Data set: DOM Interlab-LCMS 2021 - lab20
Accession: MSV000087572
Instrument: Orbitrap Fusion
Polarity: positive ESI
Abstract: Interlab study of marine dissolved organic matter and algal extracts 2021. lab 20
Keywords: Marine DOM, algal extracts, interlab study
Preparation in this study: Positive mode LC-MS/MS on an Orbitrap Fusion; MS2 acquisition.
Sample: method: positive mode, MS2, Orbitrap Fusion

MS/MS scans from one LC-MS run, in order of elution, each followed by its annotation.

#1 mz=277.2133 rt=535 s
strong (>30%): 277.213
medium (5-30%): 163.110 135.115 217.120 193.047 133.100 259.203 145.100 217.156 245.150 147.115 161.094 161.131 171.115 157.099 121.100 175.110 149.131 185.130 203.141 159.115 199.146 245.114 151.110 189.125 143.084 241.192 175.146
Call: Ion formula C18H29O2+; adduct and structure open.
Peak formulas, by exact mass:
121.100: C9H13+
133.100: C10H13+
135.115: C10H15+
143.084: C11H11+
145.100: C11H13+
147.115: C11H15+
149.131: C11H17+
151.110: C10H15O+
159.115: C12H15+
161.094: C11H13O+
161.131: C12H17+
163.110: C11H15O+
175.110: C12H15O+
175.146: C13H19+
189.125: C13H17O+ (loss of C5H12O)
199.146: C15H19+ (loss of C3H10O2)
203.141: C14H19O+ (loss of C4H10O)
217.156: C15H21O+ (loss of C3H8O)
241.192: C18H25+ (loss of 2 H2O)
259.203: C18H27O+ (loss of H2O)
277.213: precursor

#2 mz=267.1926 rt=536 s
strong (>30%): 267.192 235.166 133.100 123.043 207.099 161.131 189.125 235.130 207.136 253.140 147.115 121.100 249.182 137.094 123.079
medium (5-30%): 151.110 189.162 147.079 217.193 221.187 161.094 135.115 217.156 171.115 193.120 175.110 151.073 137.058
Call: Ion formula C16H27O3+; adduct and structure open.
Peak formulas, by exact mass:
121.100: C9H13+
123.043: C7H7O2+
123.079: C8H11O+
133.100: C10H13+
135.115: C10H15+
137.058: C8H9O2+
137.094: C9H13O+
147.115: C11H15+
151.073: C9H11O2+
151.110: C10H15O+
161.131: C12H17+
171.115: C13H15+ (loss of C3H12O3)
189.125: C13H17O+ (loss of C3H10O2)
189.162: C14H21+ (loss of C2H6O3)
193.120: C12H17O2+ (loss of C4H10O)
207.136: C13H19O2+ (loss of C3H8O)
217.156: C15H21O+ (loss of CH6O2)
221.187: C15H25O+ (loss of CH2O2)
235.166: C15H23O2+ (loss of CH4O)
249.182: C16H25O2+ (loss of H2O)
267.192: precursor

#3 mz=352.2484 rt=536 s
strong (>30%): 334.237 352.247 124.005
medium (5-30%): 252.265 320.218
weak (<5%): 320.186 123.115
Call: C17H38NO4S+; most likely C17H37NO4S as [M+H]+. No structure assigned. Likely class: Organic sulfonic acids and derivatives.
Peak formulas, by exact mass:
124.005: C2H6NO3S+
252.265: C17H34N+ (loss of H4O4S)
334.237: C17H36NO3S+ (loss of H2O)
352.247: precursor
Chance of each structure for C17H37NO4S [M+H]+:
0.22 Capnine, CC(C)CCCCCCCCCCCC(O)C(N)CS(=O)(=O)O
0.07 CCCCCCCCCCCCCCC(O)C(N)CS(=O)(=O)O (in silico)
0.71 other

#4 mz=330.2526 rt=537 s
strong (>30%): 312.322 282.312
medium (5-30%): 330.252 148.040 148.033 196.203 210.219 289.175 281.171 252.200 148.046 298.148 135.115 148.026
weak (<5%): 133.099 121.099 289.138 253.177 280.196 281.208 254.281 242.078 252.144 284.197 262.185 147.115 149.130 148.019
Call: Unassigned.

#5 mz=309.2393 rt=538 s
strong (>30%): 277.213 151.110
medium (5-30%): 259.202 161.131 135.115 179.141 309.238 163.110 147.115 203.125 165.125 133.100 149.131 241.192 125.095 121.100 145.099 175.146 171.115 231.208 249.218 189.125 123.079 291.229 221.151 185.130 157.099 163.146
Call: Ion formula C19H33O3+; adduct and structure open.
Peak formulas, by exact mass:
121.100: C9H13+
123.079: C8H11O+
125.095: C8H13O+
133.100: C10H13+
135.115: C10H15+
145.099: C11H13+
147.115: C11H15+
149.131: C11H17+
151.110: C10H15O+
157.099: C12H13+
161.131: C12H17+
163.110: C11H15O+
163.146: C12H19+
165.125: C11H17O+
175.146: C13H19+
179.141: C12H19O+
221.151: C14H21O2+ (loss of C5H12O)
231.208: C17H27+ (loss of C2H6O3)
241.192: C18H25+ (loss of CH8O3)
249.218: C17H29O+ (loss of C2H4O2)
259.202: C18H27O+ (loss of CH6O2)
277.213: C18H29O2+ (loss of CH4O)
291.229: C19H31O2+ (loss of H2O)
309.238: precursor

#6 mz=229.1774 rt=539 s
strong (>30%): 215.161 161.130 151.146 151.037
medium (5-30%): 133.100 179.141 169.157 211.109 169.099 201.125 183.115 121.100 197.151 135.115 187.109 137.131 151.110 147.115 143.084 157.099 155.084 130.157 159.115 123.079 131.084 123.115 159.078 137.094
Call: C13H25O3+; most likely C13H24O3 as [M+H]+. No structure assigned.
Peak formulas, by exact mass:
121.100: C9H13+
123.079: C8H11O+
123.115: C9H15+
131.084: C10H11+ (loss of C3H14O3)
133.100: C10H13+ (loss of C3H12O3)
135.115: C10H15+ (loss of C3H10O3)
137.131: C10H17+ (loss of C3H8O3)
147.115: C11H15+ (loss of C2H10O3)
151.110: C10H15O+ (loss of C3H10O2)
151.146: C11H19+ (loss of C2H6O3)
159.115: C12H15+ (loss of CH10O3)
161.130: C12H17+ (loss of CH8O3)
169.157: C11H21O+ (loss of C2H4O2)
179.141: C12H19O+ (loss of CH6O2)
197.151: C12H21O2+ (loss of CH4O)
215.161: C12H23O3+ (loss of CH2)

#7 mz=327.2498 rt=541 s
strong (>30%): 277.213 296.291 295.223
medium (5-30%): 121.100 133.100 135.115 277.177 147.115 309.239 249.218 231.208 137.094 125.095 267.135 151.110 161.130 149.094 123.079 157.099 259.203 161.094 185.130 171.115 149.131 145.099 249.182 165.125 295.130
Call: C19H35O4+; most likely C19H34O4 as [M+H]+. No structure assigned.
Peak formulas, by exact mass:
121.100: C9H13+
123.079: C8H11O+
125.095: C8H13O+
133.100: C10H13+
135.115: C10H15+
137.094: C9H13O+
145.099: C11H13+
147.115: C11H15+
149.094: C10H13O+
149.131: C11H17+
151.110: C10H15O+
157.099: C12H13+
161.094: C11H13O+
161.130: C12H17+
165.125: C11H17O+
171.115: C13H15+
231.208: C17H27+ (loss of C2H8O4)
249.182: C16H25O2+ (loss of C3H10O2)
249.218: C17H29O+ (loss of C2H6O3)
259.203: C18H27O+ (loss of CH8O3)
277.213: C18H29O2+ (loss of CH6O2)
295.223: C18H31O3+ (loss of CH4O)
309.239: C19H33O3+ (loss of H2O)

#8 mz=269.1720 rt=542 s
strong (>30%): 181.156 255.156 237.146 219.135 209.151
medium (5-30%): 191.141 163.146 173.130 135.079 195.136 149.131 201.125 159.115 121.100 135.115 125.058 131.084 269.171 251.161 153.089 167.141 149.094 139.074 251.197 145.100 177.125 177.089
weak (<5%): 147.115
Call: Ion formula C15H25O4+; adduct and structure open. May be an in-source fragment.
Peak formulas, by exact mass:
121.100: C9H13+
125.058: C7H9O2+
131.084: C10H11+
135.079: C9H11O+
135.115: C10H15+
139.074: C8H11O2+
145.100: C11H13+
147.115: C11H15+
149.094: C10H13O+
149.131: C11H17+
153.089: C9H13O2+
159.115: C12H15+
163.146: C12H19+
167.141: C11H19O+
173.130: C13H17+ (loss of C2H8O4)
177.125: C12H17O+ (loss of C3H8O3)
181.156: C12H21O+ (loss of C3H4O3)
191.141: C13H19O+ (loss of C2H6O3)
195.136: C12H19O2+ (loss of C3H6O2)
201.125: C14H17O+ (loss of CH8O3)
209.151: C13H21O2+ (loss of C2H4O2)
219.135: C14H19O2+ (loss of CH6O2)
237.146: C14H21O3+ (loss of CH4O)
251.161: C15H23O3+ (loss of H2O)
255.156: C14H23O4+ (loss of CH2)
269.171: precursor

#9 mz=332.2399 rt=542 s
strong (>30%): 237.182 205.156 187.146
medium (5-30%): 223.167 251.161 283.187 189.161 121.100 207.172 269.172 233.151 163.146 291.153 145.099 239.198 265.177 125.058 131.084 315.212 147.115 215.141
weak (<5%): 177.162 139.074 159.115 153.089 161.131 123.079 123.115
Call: Ion formula C17H34NO5+; adduct and structure open.
Peak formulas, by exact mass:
121.100: C9H13+
125.058: C7H9O2+
131.084: C10H11+
139.074: C8H11O2+
145.099: C11H13+
147.115: C11H15+
153.089: C9H13O2+
159.115: C12H15+
161.131: C12H17+
163.146: C12H19+
177.162: C13H21+
187.146: C14H19+
189.161: C14H21+
205.156: C14H21O+
207.172: C14H23O+
215.141: C15H19O+
223.167: C14H23O2+
233.151: C15H21O2+ (loss of C2H13NO3)
237.182: C15H25O2+ (loss of C2H9NO3)
239.198: C15H27O2+ (loss of C2H7NO3)
251.161: C15H23O3+ (loss of C2H11NO2)
265.177: C16H25O3+ (loss of CH9NO2)
269.172: C15H25O4+ (loss of C2H9NO)
283.187: C16H27O4+ (loss of CH7NO)
315.212: C17H31O5+ (loss of NH3)

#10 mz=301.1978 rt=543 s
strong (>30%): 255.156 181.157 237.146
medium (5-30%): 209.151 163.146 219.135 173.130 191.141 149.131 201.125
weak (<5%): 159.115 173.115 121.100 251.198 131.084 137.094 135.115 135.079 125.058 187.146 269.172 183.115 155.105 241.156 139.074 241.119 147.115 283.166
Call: C16H29O5+; most likely C16H28O5 as [M+H]+. No structure assigned.
Peak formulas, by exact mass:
121.100: C9H13+
149.131: C11H17+
159.115: C12H15+
163.146: C12H19+
173.115: C9H17O3+
173.130: C13H17+
181.157: C12H21O+
191.141: C13H19O+
201.125: C14H17O+
209.151: C13H21O2+ (loss of C3H8O3)
219.135: C14H19O2+ (loss of C2H10O3)
237.146: C14H21O3+ (loss of C2H8O2)
255.156: C14H23O4+ (loss of C2H6O)

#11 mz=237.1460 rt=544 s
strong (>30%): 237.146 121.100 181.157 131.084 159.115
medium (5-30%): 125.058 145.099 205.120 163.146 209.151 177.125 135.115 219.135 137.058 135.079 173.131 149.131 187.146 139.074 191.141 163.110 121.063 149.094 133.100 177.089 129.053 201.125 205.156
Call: Ion formula C14H21O3+; adduct and structure open. May be an in-source fragment. Possibly an in-source product of 8.
Peak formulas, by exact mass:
121.063: C8H9O+
121.100: C9H13+
125.058: C7H9O2+
129.053: C6H9O3+
131.084: C10H11+
133.100: C10H13+
135.079: C9H11O+
135.115: C10H15+
137.058: C8H9O2+
139.074: C8H11O2+ (loss of C6H10O)
145.099: C11H13+ (loss of C3H8O3)
149.094: C10H13O+ (loss of C4H8O2)
149.131: C11H17+ (loss of C3H4O3)
159.115: C12H15+ (loss of C2H6O3)
163.110: C11H15O+ (loss of C3H6O2)
163.146: C12H19+ (loss of C2H2O3)
173.131: C13H17+ (loss of CH2O2 + H2O)
177.089: C11H13O2+ (loss of C3H8O)
177.125: C12H17O+ (loss of C2H4O2)
181.157: C12H21O+ (loss of C2O2)
191.141: C13H19O+ (loss of CH2O2)
201.125: C14H17O+ (loss of 2 H2O)
205.120: C13H17O2+ (loss of CH4O)
209.151: C13H21O2+ (loss of CO)
219.135: C14H19O2+ (loss of H2O)
237.146: precursor

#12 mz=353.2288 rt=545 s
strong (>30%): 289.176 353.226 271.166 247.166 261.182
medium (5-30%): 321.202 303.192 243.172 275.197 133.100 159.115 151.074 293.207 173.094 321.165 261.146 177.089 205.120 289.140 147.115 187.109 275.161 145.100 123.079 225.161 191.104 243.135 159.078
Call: C20H33O5+; most likely C20H32O5 as [M+H]+. No structure assigned.
Peak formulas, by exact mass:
123.079: C8H11O+
133.100: C10H13+
145.100: C11H13+
147.115: C11H15+
151.074: C9H11O2+
159.078: C11H11O+
159.115: C12H15+
173.094: C12H13O+
177.089: C11H13O2+
187.109: C13H15O+
191.104: C12H15O2+
205.120: C13H17O2+
225.161: C17H21+
243.172: C17H23O+
247.166: C16H23O2+
261.182: C17H25O2+ (loss of C3H8O3)
271.166: C18H23O2+ (loss of C2H10O3)
275.161: C17H23O3+ (loss of C3H10O2)
275.197: C18H27O2+ (loss of C2H6O3)
289.176: C18H25O3+ (loss of C2H8O2)
293.207: C18H29O3+ (loss of C2H4O2)
303.192: C19H27O3+ (loss of CH6O2)
321.202: C19H29O4+ (loss of CH4O)
353.226: precursor

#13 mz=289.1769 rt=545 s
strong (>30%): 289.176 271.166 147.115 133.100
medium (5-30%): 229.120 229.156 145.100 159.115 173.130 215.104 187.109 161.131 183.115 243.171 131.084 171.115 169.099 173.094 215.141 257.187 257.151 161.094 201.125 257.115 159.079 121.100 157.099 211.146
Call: Ion formula C18H25O3+; adduct and structure open. May be an in-source fragment of 12.
Peak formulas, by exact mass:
121.100: C9H13+
131.084: C10H11+
133.100: C10H13+
145.100: C11H13+
147.115: C11H15+
157.099: C12H13+
159.079: C11H11O+
159.115: C12H15+
161.094: C11H13O+
161.131: C12H17+
169.099: C13H13+
171.115: C13H15+
173.094: C12H13O+
173.130: C13H17+
183.115: C14H15+
187.109: C13H15O+
201.125: C14H17O+ (loss of C4H8O2)
211.146: C16H19+ (loss of C2H6O3)
215.104: C14H15O2+ (loss of C4H10O)
215.141: C15H19O+ (loss of C3H6O2)
229.120: C15H17O2+ (loss of C3H8O)
229.156: C16H21O+ (loss of C2H4O2)
243.171: C17H23O+ (loss of CH2O2)
257.151: C17H21O2+ (loss of CH4O)
271.166: C18H23O2+ (loss of H2O)
289.176: precursor

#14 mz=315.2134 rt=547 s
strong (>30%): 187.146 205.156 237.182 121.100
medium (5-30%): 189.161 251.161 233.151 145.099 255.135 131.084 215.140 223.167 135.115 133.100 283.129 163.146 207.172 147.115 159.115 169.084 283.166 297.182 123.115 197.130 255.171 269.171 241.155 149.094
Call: C17H31O5+; most likely C17H30O5 as [M+H]+. No structure assigned.
Peak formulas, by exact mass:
121.100: C9H13+
123.115: C9H15+
131.084: C10H11+
133.100: C10H13+
135.115: C10H15+
145.099: C11H13+
147.115: C11H15+
149.094: C10H13O+
159.115: C12H15+
163.146: C12H19+
169.084: C9H13O3+
187.146: C14H19+
189.161: C14H21+
197.130: C15H17+
205.156: C14H21O+
207.172: C14H23O+
215.140: C15H19O+
223.167: C14H23O2+ (loss of C3H8O3)
233.151: C15H21O2+ (loss of C2H10O3)
237.182: C15H25O2+ (loss of C2H6O3)
251.161: C15H23O3+ (loss of C2H8O2)
269.171: C15H25O4+ (loss of C2H6O)

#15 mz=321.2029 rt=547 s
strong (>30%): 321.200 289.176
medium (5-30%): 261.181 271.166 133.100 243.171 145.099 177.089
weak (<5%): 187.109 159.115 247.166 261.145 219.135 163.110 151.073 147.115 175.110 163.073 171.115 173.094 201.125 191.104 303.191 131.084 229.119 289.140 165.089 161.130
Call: No confident match or formula.

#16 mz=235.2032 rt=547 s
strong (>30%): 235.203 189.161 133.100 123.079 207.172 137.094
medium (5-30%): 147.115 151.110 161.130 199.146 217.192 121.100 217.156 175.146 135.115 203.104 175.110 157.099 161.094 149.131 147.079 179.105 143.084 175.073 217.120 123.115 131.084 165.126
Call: Ion formula C16H27O+; adduct and structure open.
Peak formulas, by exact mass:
121.100: C9H13+
123.079: C8H11O+
123.115: C9H15+
133.100: C10H13+
135.115: C10H15+
137.094: C9H13O+ (loss of C7H14)
147.115: C11H15+ (loss of C5H12O)
149.131: C11H17+ (loss of C5H10O)
151.110: C10H15O+ (loss of C6H12)
161.130: C12H17+ (loss of C4H10O)
165.126: C11H17O+ (loss of C5H10)
175.146: C13H19+ (loss of C3H8O)
189.161: C14H21+ (loss of C2H6O)
207.172: C14H23O+ (loss of C2H4)
217.192: C16H25+ (loss of H2O)
235.203: precursor

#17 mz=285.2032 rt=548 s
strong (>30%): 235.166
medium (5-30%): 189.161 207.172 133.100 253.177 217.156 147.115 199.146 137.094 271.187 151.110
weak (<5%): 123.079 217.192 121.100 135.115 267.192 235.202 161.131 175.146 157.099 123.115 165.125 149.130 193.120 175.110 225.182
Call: C16H29O4+; most likely C16H28O4 as [M+H]+. No structure assigned.
Peak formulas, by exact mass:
121.100: C9H13+
123.079: C8H11O+
133.100: C10H13+
137.094: C9H13O+
147.115: C11H15+
151.110: C10H15O+
189.161: C14H21+ (loss of C2H8O4)
199.146: C15H19+ (loss of CH10O4)
207.172: C14H23O+ (loss of C2H6O3)
217.156: C15H21O+ (loss of CH8O3)
235.166: C15H23O2+ (loss of CH6O2)
253.177: C15H25O3+ (loss of CH4O)
271.187: C15H27O4+ (loss of CH2)

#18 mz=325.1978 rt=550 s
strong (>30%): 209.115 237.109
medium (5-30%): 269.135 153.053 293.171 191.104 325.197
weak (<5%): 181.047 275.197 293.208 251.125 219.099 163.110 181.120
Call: Tentative composition C18H29O5+.
Peak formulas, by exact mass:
153.053: C8H9O3+
181.047: C9H9O4+
191.104: C12H15O2+
209.115: C12H17O3+
237.109: C13H17O4+ (loss of C5H12O)
269.135: C14H21O5+ (loss of C4H8)
293.171: C17H25O4+ (loss of CH4O)
325.197: precursor

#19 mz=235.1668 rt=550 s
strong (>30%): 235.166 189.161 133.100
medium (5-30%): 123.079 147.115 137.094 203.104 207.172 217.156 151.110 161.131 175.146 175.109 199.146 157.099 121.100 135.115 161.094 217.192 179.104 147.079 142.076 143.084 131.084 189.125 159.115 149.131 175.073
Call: Ion formula C15H23O2+; adduct and structure open. Co-elutes with 17, which gives this ion as a fragment: possibly formed in the source.
Peak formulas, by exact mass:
121.100: C9H13+
123.079: C8H11O+
131.084: C10H11+
133.100: C10H13+
135.115: C10H15+
137.094: C9H13O+ (loss of C6H10O)
147.079: C10H11O+ (loss of C5H12O)
147.115: C11H15+ (loss of C4H8O2)
149.131: C11H17+ (loss of C4H6O2)
151.110: C10H15O+ (loss of C5H8O)
157.099: C12H13+ (loss of C3H10O2)
159.115: C12H15+ (loss of C3H8O2)
161.094: C11H13O+ (loss of C4H10O)
161.131: C12H17+ (loss of C3H6O2)
175.109: C12H15O+ (loss of C3H8O)
175.146: C13H19+ (loss of C2H4O2)
179.104: C11H15O2+ (loss of C4H8)
189.125: C13H17O+ (loss of C2H6O)
189.161: C14H21+ (loss of CH2O2)
199.146: C15H19+ (loss of 2 H2O)
207.172: C14H23O+ (loss of CO)
217.156: C15H21O+ (loss of H2O)
235.166: precursor

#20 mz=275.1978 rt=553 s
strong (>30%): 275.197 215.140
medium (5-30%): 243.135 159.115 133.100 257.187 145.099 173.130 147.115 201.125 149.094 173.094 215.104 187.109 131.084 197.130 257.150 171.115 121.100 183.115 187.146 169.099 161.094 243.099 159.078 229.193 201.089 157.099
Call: Ion formula C18H27O2+; adduct and structure open.
Peak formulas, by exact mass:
121.100: C9H13+
131.084: C10H11+
133.100: C10H13+
145.099: C11H13+
147.115: C11H15+
149.094: C10H13O+
157.099: C12H13+
159.078: C11H11O+
159.115: C12H15+
161.094: C11H13O+
171.115: C13H15+
173.094: C12H13O+
173.130: C13H17+
187.109: C13H15O+ (loss of C5H12O)
187.146: C14H19+ (loss of C4H8O2)
197.130: C15H17+ (loss of C3H10O2)
201.125: C14H17O+ (loss of C4H10O)
215.140: C15H19O+ (loss of C3H8O)
229.193: C17H25+ (loss of CH2O2)
257.187: C18H25O+ (loss of H2O)
275.197: precursor
